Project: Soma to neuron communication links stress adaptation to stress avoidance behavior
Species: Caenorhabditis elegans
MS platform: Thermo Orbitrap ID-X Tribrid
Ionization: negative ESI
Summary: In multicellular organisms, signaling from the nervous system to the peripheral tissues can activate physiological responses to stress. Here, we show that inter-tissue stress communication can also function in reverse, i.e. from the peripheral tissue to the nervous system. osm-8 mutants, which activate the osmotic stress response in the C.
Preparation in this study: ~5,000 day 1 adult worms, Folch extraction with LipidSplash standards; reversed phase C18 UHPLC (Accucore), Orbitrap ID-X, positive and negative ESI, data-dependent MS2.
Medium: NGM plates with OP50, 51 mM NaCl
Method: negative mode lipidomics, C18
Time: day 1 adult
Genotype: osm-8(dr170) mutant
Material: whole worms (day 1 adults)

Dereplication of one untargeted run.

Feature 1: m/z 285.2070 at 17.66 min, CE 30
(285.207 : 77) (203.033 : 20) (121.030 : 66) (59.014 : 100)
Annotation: Composition C16H29O4-; not identified further. (p = 0.94).
Peak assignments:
59.014 C2H3O2-
121.030 C7H5O2-
285.207 C16H29O4- precursor

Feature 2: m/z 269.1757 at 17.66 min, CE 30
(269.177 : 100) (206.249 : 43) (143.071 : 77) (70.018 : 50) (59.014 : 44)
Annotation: Composition C15H25O4-; not identified further. (p = 0.98).
Peak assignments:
59.014 C2H3O2-
143.071 C7H11O3-
269.177 C15H25O4- precursor

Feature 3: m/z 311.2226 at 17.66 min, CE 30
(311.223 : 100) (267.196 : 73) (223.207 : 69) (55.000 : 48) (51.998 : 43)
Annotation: Composition C18H31O4-; not identified further. (p = 0.95).
Peak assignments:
223.207 C15H27O- (loss of C3H4O3)
267.196 C16H27O3- (loss of C2H4O)
311.223 C18H31O4- precursor

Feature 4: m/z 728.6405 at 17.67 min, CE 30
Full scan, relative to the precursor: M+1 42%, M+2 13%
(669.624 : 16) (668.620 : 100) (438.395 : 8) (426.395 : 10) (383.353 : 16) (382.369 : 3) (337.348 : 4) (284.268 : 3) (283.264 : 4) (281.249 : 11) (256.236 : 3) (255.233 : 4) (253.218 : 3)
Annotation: Likely formula C41H83NO5 ([M+CH3COO]-, ion C43H86NO7-). Likely class: Sphingolipids. (p = 0.99).
Peak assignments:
255.233 C16H31O2-
281.249 C18H33O2-
383.353 C24H47O3-
426.395 C26H52NO3-
438.395 C27H52NO3-
668.620 C41H82NO5- (loss of C2H4O2)

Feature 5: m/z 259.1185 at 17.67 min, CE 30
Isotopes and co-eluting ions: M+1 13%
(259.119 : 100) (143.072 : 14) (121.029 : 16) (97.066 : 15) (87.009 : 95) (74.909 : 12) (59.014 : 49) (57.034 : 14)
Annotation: Composition C12H19O6-; not identified further. (p = 0.99).
Peak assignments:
57.034 C3H5O-
59.014 C2H3O2-
87.009 C3H3O3-
97.066 C6H9O-
121.029 C7H5O2-
143.072 C7H11O3-
259.119 C12H19O6- precursor
